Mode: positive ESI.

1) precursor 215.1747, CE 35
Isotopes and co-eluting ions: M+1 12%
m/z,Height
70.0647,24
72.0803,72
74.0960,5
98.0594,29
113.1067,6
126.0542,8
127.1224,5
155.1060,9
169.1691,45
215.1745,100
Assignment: Likely formula C11H22N2O2 ([M+H]+, ion C11H23N2O2+). Class: Carboxylic acids and derivatives. RT 221 s.
Peak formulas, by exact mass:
  215.1745: precursor
  169.1691: C10H21N2+
  155.1060: C9H15O2+
  127.1224: C7H15N2+
  113.1067: C6H13N2+
  98.0594: C5H8NO+
  74.0960: C4H12N+
  72.0803: C4H10N+
  70.0647: C4H8N+
Candidates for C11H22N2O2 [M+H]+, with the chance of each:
  4-methyl-2-(piperidin-1-ylamino)pentanoic acid, CC(C)CC(NN1CCCCC1)C(=O)O (0.19)
  CC(C)CC(C=O)NC(=O)C(N)C(C)C (0.04)
  3-methyl-2-[(1-methylpiperidin-4-yl)amino]butanoic acid, CC(C)C(NC1CCN(C)CC1)C(=O)O (0.03)
  none of these (0.74)

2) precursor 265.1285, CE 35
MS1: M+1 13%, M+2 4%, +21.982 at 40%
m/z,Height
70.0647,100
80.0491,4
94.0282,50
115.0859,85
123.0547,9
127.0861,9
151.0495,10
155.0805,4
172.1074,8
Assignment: Likely formula C12H16N4O3 ([M+H]+, ion C12H17N4O3+). RT 190 s.
Peak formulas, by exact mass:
  172.1074: C7H14N3O2+
  155.0805: C7H11N2O2+
  151.0495: C7H7N2O2+
  127.0861: C6H11N2O+
  123.0547: C6H7N2O+
  115.0859: C5H11N2O+
  94.0282: C5H4NO+
  80.0491: C5H6N+
  70.0647: C4H8N+

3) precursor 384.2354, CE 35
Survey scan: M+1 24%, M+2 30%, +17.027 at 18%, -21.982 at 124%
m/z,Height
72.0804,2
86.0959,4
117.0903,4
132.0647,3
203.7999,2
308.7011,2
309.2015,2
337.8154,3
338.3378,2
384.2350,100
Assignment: Likely formula C18H35NO6 ([M+Na]+, ion C18H35NNaO6+). Class: Carboxylic acids and derivatives. This ion alone may not settle the call. RT 178 s.
Peak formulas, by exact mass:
  384.2350: precursor
  309.2015: C16H30NaO4+
  132.0647: C5H10NO3+
  117.0903: C6H13O2+
  86.0959: C5H12N+
  72.0804: C4H10N+

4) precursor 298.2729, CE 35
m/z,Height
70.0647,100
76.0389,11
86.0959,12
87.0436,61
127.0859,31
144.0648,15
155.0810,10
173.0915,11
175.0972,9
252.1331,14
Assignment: The ion is C18H36NO2+. RT 165 s.
Peak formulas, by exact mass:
  87.0436: C4H7O2+
  86.0959: C5H12N+
  76.0389: C2H6NO2+
  70.0647: C4H8N+
Candidates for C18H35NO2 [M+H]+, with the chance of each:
  CCCCCCCCCCCCCN1CCCC1C(=O)O (0.11)
  CCCCCCCCCCCCCOC(=O)C1CCCN1 (in silico) (0.04)
  none of these (0.85)

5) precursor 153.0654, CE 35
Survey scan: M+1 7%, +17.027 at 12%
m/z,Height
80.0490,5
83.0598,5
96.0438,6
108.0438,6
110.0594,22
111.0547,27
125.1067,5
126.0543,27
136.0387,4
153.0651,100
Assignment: The ion is C7H9N2O2+. Class: Pyridines and derivatives. RT 187 s.
Peak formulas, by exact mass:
  153.0651: precursor
  136.0387: C7H6NO2+
  126.0543: C6H8NO2+
  111.0547: C5H7N2O+
  110.0594: C6H8NO+
  108.0438: C6H6NO+
  96.0438: C5H6NO+
  83.0598: C4H7N2+
  80.0490: C5H6N+

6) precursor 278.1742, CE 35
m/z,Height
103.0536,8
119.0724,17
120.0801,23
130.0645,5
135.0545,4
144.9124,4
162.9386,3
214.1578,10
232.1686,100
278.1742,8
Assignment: Likely formula C16H23NO3 ([M+H]+, ion C16H24NO3+). Class: Carboxylic acids and derivatives. RT 170 s.
Peak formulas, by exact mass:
  278.1742: precursor
  232.1686: C15H22NO+
  214.1578: C15H20N+
  130.0645: C9H8N+
  120.0801: C8H10N+
  119.0724: C8H9N+•
  103.0536: C8H7+
Candidates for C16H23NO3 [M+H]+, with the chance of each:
  CCCCCC(=O)CNC(Cc1ccccc1)C(=O)O (in silico) (0.18)
  none of these (0.82)

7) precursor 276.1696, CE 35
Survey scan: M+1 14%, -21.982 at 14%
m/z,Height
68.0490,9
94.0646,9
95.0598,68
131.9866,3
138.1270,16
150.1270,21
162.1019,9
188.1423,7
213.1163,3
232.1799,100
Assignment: The ion is C15H22N3O2+. RT 211 s.
Peak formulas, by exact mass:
  232.1799: C14H22N3+
  188.1423: C13H18N+
  162.1019: C9H12N3+
  150.1270: C10H16N+
  138.1270: C9H16N+
  95.0598: C5H7N2+
  94.0646: C6H8N+
  68.0490: C4H6N+
Candidates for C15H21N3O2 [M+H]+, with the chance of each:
  CCCCCc1cccn1C(Cc1cnc[nH]1)C(=O)O (in silico) (0.12)
  none of these (0.88)

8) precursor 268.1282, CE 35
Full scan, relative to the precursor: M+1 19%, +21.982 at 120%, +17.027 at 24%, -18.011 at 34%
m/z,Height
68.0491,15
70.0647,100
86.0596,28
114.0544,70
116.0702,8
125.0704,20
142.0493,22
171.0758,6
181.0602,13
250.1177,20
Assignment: Likely formula C12H17N3O4 ([M+H]+, ion C12H18N3O4+). RT 219 s.
Peak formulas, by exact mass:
  250.1177: C12H16N3O3+
  181.0602: C8H9N2O3+
  171.0758: C7H11N2O3+
  142.0493: C6H8NO3+
  125.0704: C6H9N2O+
  116.0702: C5H10NO2+
  114.0544: C5H8NO2+
  86.0596: C4H8NO+
  70.0647: C4H8N+
  68.0491: C4H6N+

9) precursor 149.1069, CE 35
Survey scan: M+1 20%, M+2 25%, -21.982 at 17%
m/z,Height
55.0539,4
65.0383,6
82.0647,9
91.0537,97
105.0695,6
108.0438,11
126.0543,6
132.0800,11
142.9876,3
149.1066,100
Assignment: The ion is C9H13N2+. RT 205 s.
Peak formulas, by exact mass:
  149.1066: precursor
  132.0800: C9H10N+
  105.0695: C8H9+
  91.0537: C7H7+
  82.0647: C5H8N+
  65.0383: C5H5+
  55.0539: C4H7+

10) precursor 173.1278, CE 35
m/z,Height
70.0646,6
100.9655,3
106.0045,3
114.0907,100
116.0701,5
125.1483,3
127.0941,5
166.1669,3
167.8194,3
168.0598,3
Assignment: Likely formula C8H16N2O2 ([M+H]+, ion C8H17N2O2+). RT 173 s.
Peak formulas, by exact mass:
  116.0701: C5H10NO2+
  114.0907: C6H12NO+
  70.0646: C4H8N+

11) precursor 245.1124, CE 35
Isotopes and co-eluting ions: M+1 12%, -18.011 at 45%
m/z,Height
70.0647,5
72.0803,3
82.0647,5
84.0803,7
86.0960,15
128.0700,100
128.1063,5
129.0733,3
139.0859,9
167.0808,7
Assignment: Likely formula C10H16N2O5 ([M+H]+, ion C10H17N2O5+). Class: Carboxylic acids and derivatives. RT 157 s.
Peak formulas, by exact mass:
  167.0808: C8H11N2O2+
  139.0859: C7H11N2O+
  128.1063: C7H14NO+
  128.0700: C6H10NO2+
  86.0960: C5H12N+
  84.0803: C5H10N+
  82.0647: C5H8N+
  70.0647: C4H8N+

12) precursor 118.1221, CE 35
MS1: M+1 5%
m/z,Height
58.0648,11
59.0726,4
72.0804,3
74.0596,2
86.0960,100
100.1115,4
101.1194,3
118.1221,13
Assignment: The ion is C6H16NO+. RT 209 s.
Peak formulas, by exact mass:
  118.1221: precursor
  100.1115: C6H14N+
  86.0960: C5H12N+
  58.0648: C3H8N+

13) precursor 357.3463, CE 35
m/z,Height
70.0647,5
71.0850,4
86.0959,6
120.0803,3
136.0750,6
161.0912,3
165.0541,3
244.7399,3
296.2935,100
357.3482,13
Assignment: Likely formula C21H44N2O2 ([M+H]+, ion C21H45N2O2+). RT 159 s.
Peak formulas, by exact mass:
  357.3482: precursor
  296.2935: C19H38NO+
  86.0959: C5H12N+
  71.0850: C5H11+
  70.0647: C4H8N+
Candidates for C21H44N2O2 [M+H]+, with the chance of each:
  3-(hexadecanoylamino)-N,N-dimethylpropan-1-amine oxide, CCCCCCCCCCCCCCCC(=O)NCCC[N+](C)(C)[O-] (0.25)
  N-[3-(2-hydroxyethylamino)propyl]hexadecanamide, CCCCCCCCCCCCCCCC(=O)NCCCNCCO (0.06)
  none of these (0.69)

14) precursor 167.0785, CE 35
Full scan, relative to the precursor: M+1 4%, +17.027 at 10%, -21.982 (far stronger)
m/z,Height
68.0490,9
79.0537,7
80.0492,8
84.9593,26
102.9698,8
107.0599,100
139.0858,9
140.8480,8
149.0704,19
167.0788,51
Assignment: Likely formula C6H12N2O2 ([M+Na]+, ion C6H12N2NaO2+). This ion alone may not settle the call. RT 183 s.
Peak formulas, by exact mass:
  167.0788: precursor
  107.0599: C6H7N2+
  80.0492: C5H6N+
  79.0537: C6H7+
  68.0490: C4H6N+

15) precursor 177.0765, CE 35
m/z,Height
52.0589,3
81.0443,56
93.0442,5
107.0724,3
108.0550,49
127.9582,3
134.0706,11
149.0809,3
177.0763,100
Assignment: The ion is C8H9N4O+. RT 209 s.
Peak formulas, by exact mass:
  177.0763: precursor
  149.0809: C7H9N4+
  134.0706: C7H8N3+
  108.0550: C5H6N3+
  93.0442: C5H5N2+
  81.0443: C4H5N2+

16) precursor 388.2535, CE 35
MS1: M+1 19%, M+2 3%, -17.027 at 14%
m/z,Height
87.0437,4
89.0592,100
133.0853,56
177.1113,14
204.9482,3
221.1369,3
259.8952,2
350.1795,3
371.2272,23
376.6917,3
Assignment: [M+NH4]+ of C16H34O9: Octaethylene glycol, OCCOCCOCCOCCOCCOCCOCCOCCO, or an isomer much like it. RT 159 s.
Peak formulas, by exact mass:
  371.2272: C16H35O9+
  177.1113: C8H17O4+
  133.0853: C6H13O3+
  89.0592: C4H9O2+
Candidates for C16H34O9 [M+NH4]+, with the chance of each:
  Octaethylene glycol, OCCOCCOCCOCCOCCOCCOCCOCCO (0.45)
  none of these (0.55)

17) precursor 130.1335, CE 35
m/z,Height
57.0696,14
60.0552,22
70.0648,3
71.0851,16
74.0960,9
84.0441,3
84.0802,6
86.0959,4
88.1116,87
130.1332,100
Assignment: Likely formula C6H15N3 ([M+H]+, ion C6H16N3+). Class: Organonitrogen compounds. RT 191 s.
Peak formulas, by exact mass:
  130.1332: precursor
  88.1116: C5H14N+
  86.0959: C5H12N+
  84.0802: C5H10N+
  74.0960: C4H12N+
  71.0851: C5H11+
  57.0696: C4H9+
Candidates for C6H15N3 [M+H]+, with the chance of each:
  2-pentylguanidine, CCCCCN=C(N)N (0.06)
  2-(3-methylbutyl)guanidine, CC(C)CCN=C(N)N (0.05)
  none of these (0.89)

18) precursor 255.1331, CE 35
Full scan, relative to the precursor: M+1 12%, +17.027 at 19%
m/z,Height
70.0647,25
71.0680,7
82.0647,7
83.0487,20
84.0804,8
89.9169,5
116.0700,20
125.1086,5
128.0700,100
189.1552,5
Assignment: The ion is C12H19N2O4+. RT 167 s.
Peak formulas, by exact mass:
  128.0700: C6H10NO2+
  116.0700: C5H10NO2+
  84.0804: C5H10N+
  83.0487: C5H7O+
  82.0647: C5H8N+
  70.0647: C4H8N+

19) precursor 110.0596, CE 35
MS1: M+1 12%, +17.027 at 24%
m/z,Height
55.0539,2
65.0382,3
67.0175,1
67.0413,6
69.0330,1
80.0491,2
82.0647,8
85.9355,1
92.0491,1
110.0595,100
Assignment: The ion is C6H8NO+. Class: Pyridines and derivatives. May be an in-source fragment. RT 188 s.
Peak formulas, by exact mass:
  110.0595: precursor
  92.0491: C6H6N+
  82.0647: C5H8N+
  80.0491: C5H6N+
  69.0330: C4H5O+
  67.0175: C4H3O+
  65.0382: C5H5+
  55.0539: C4H7+

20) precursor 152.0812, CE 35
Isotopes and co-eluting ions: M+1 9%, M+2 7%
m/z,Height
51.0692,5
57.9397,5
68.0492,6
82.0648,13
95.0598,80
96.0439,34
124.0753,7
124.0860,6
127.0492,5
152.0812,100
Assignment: The ion is C7H10N3O+. RT 212 s.
Peak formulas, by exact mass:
  152.0812: precursor
  124.0860: C6H10N3+
  96.0439: C5H6NO+
  95.0598: C5H7N2+
  82.0648: C5H8N+
  68.0492: C4H6N+

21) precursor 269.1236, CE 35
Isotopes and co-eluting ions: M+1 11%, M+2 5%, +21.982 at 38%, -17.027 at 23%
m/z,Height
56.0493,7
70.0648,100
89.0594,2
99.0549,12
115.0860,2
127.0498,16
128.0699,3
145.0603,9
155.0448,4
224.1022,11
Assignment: Likely formula C11H16N4O4 ([M+H]+, ion C11H17N4O4+). Class: Carboxylic acids and derivatives. RT 189 s.
Peak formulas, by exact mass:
  224.1022: C10H14N3O3+
  145.0603: C5H9N2O3+
  127.0498: C5H7N2O2+
  99.0549: C4H7N2O+
  70.0648: C4H8N+
  56.0493: C3H6N+
Candidates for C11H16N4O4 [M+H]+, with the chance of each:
  CN1CC(=O)N(CC(=O)N2CCCC2C(N)=O)C1=O (in silico) (0.16)
  none of these (0.84)

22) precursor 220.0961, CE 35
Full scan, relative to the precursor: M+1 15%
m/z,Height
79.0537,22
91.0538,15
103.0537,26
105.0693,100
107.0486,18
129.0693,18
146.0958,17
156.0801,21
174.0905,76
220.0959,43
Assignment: The ion is C12H14NO3+. Class: Carboxylic acids and derivatives. RT 167 s.
Peak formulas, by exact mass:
  220.0959: precursor
  174.0905: C11H12NO+
  156.0801: C11H10N+
  146.0958: C10H12N+
  129.0693: C10H9+
  107.0486: C7H7O+
  105.0693: C8H9+
  103.0537: C8H7+
  91.0538: C7H7+
  79.0537: C6H7+

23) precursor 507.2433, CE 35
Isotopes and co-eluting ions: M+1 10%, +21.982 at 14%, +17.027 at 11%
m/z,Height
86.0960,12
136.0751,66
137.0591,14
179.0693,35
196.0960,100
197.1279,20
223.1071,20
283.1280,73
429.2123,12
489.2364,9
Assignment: Likely formula C24H34N4O8 ([M+H]+, ion C24H35N4O8+). Class: Polypeptides. RT 172 s.
Peak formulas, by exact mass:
  283.1280: C13H19N2O5+
  223.1071: C11H15N2O3+
  197.1279: C10H17N2O2+
  196.0960: C10H14NO3+
  179.0693: C10H11O3+
  137.0591: C8H9O2+
  136.0751: C8H10NO+
  86.0960: C5H12N+
Candidates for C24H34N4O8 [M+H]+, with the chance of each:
  COC(=O)C(Cc1ccc(O)cc1)NC(=O)C(CO)NC(=O)C(CC(C)C)NC(=O)C1CCC(=O)N1 (in silico) (0.07)
  CCC(C)C(NC(=O)C1CCC(=O)N1)C(=O)NC(CO)C(=O)NC(Cc1ccc(O)cc1)C(=O)OC (in silico) (0.04)
  none of these (0.89)

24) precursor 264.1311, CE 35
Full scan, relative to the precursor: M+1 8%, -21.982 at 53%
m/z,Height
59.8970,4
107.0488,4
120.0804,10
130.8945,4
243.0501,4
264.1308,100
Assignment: The ion is C11H19N3NaO3+. Class: Carboxylic acids and derivatives. This ion alone may not settle the call. RT 164 s.
Peak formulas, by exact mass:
  264.1308: precursor
  120.0804: C8H10N+
  107.0488: C7H7O+

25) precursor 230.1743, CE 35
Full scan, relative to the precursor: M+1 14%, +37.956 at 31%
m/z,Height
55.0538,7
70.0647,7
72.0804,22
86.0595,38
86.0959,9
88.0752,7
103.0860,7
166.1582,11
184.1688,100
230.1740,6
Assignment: Likely formula C12H23NO3 ([M+H]+, ion C12H24NO3+). Class: Carboxylic acids and derivatives. RT 187 s.
Peak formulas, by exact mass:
  230.1740: precursor
  184.1688: C11H22NO+
  166.1582: C11H20N+
  88.0752: C4H10NO+
  86.0959: C5H12N+
  86.0595: C4H8NO+
  72.0804: C4H10N+
  70.0647: C4H8N+
  55.0538: C4H7+

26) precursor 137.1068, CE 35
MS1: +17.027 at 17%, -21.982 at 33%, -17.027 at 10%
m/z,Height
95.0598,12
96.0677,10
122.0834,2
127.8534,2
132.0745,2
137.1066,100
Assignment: The ion is C8H13N2+. RT 205 s.
Peak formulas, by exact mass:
  137.1066: precursor
  122.0834: C7H10N2+•
  95.0598: C5H7N2+

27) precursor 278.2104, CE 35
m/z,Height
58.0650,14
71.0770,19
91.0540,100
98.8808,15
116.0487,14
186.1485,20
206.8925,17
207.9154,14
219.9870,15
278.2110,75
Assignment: The ion is C17H28NO2+. RT 164 s.
Peak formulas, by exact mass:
  278.2110: precursor
  186.1485: C10H20NO2+
  116.0487: C8H6N+
  91.0540: C7H7+
  58.0650: C3H8N+
Candidates, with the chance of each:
  benzyl-(2-hexoxy-2-oxoethyl)-dimethylazanium, CCCCCCOC(=O)C[N+](C)(C)Cc1ccccc1 as [M]+ (0.30)
  1-(2,6-dimethylpiperidin-1-yl)-3-phenylmethoxypropan-2-ol, CC1CCCC(C)N1CC(O)COCc1ccccc1 as [M+H]+ (0.04)
  none of these (0.66)

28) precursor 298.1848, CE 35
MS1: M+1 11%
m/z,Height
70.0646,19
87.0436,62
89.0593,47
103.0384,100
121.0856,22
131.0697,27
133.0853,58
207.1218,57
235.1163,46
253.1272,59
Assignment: The ion is C12H28NO7+. Class: Carboxylic acids and derivatives. RT 200 s.
Peak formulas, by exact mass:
  253.1272: C10H21O7+
  235.1163: C10H19O6+
  207.1218: C9H19O5+
  133.0853: C6H13O3+
  131.0697: C6H11O3+
  121.0856: C5H13O3+
  103.0384: C4H7O3+
  89.0593: C4H9O2+
  87.0436: C4H7O2+

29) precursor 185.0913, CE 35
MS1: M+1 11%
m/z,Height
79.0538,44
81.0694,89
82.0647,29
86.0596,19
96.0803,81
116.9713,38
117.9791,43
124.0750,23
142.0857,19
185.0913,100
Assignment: The ion is C8H13N2O3+. RT 201 s.
Peak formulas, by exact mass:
  185.0913: precursor
  142.0857: C7H12NO2+
  124.0750: C7H10NO+
  96.0803: C6H10N+
  86.0596: C4H8NO+
  82.0647: C5H8N+
  81.0694: C6H9+
  79.0538: C6H7+

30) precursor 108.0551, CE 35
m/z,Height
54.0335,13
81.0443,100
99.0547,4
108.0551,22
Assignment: The ion is C5H6N3+. RT 150 s.
Peak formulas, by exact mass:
  108.0551: precursor
  81.0443: C4H5N2+
  54.0335: C3H4N+

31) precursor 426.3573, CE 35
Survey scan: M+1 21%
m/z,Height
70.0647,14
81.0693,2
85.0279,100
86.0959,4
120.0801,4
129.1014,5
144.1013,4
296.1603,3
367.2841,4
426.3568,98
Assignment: [M+H]+ of CAR 18:1, C25H47NO4 (rule-based lipid annotation). RT 158 s.
Peak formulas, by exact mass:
  426.3568: precursor
  120.0801: C8H10N+
  85.0279: C4H5O2+
  70.0647: C4H8N+

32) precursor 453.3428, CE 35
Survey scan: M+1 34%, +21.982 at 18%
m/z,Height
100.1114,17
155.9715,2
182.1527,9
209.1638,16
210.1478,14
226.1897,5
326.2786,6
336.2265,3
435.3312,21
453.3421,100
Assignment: The ion is C24H45N4O4+. Class: Lactams. RT 207 s.
Peak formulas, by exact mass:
  453.3421: precursor
  435.3312: C24H43N4O3+
  336.2265: C18H30N3O3+
  326.2786: C18H36N3O2+
  226.1897: C12H24N3O+
  210.1478: C12H20NO2+
  209.1638: C12H21N2O+
  182.1527: C11H20NO+
  100.1114: C6H14N+

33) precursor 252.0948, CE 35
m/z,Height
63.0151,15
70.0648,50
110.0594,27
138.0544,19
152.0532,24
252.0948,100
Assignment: The ion is C9H15N3NaO4+. This ion alone may not settle the call. RT 225 s.
Peak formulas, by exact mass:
  252.0948: precursor
  138.0544: C7H8NO2+
  110.0594: C6H8NO+
  70.0648: C4H8N+

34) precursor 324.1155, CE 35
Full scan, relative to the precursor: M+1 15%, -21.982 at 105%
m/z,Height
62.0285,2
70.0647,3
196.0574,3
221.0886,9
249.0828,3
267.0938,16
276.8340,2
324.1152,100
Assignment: Likely formula C12H19N3O6 ([M+Na]+, ion C12H19N3NaO6+). RT 209 s.
Peak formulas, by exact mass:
  324.1152: precursor
  267.0938: C10H16N2NaO5+
  249.0828: C10H14N2NaO4+
  221.0886: C9H14N2NaO3+
  196.0574: C7H11NNaO4+
  70.0647: C4H8N+
Candidates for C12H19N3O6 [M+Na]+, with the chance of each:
  CC(=O)N1CC(O)CC1C(=O)NC(C)C(=O)NCC(=O)O (in silico) (0.10)
  none of these (0.90)

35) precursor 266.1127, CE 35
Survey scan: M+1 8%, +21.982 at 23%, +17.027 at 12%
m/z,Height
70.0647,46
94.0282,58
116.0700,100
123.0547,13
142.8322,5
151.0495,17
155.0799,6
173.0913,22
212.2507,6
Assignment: The ion is C12H16N3O4+. Class: Carboxylic acids and derivatives. RT 214 s.
Peak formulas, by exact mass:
  173.0913: C7H13N2O3+
  155.0799: C7H11N2O2+
  151.0495: C7H7N2O2+
  123.0547: C6H7N2O+
  116.0700: C5H10NO2+
  94.0282: C5H4NO+
  70.0647: C4H8N+

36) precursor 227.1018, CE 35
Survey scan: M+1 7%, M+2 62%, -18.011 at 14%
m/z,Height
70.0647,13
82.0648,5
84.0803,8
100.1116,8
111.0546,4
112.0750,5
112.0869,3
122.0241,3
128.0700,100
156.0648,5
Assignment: Likely formula C10H14N2O4 ([M+H]+, ion C10H15N2O4+). Class: Carboxylic acids and derivatives. RT 210 s.
Peak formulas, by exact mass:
  156.0648: C7H10NO3+
  128.0700: C6H10NO2+
  112.0750: C6H10NO+
  111.0546: C5H7N2O+
  84.0803: C5H10N+
  82.0648: C5H8N+
  70.0647: C4H8N+

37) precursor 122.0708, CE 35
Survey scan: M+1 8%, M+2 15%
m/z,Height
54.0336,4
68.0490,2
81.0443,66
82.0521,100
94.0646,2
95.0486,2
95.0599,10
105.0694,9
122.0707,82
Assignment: The ion is C6H8N3+. RT 223 s.
Peak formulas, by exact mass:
  122.0707: precursor
  95.0599: C5H7N2+
  81.0443: C4H5N2+

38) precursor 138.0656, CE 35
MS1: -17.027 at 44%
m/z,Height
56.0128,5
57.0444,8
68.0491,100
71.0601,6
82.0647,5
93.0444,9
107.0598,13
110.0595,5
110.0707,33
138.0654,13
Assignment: The ion is C6H8N3O+. RT 212 s.
Peak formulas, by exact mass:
  138.0654: precursor
  110.0707: C5H8N3+
  93.0444: C5H5N2+
  82.0647: C5H8N+
  71.0601: C3H7N2+
  68.0491: C4H6N+
  57.0444: C2H5N2+
  56.0128: C2H2NO+

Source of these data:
Sample origin: Homo sapiens
Mass spectrometer: Obitrap ID-X Tribrid
Time: 2-10 days (fresh, pre-placement)
Method: HILIC, positive ESI, metabolomics
Decomposition stage: Fresh
Material: tibial bone
Clinical group: deceased body donor
Study: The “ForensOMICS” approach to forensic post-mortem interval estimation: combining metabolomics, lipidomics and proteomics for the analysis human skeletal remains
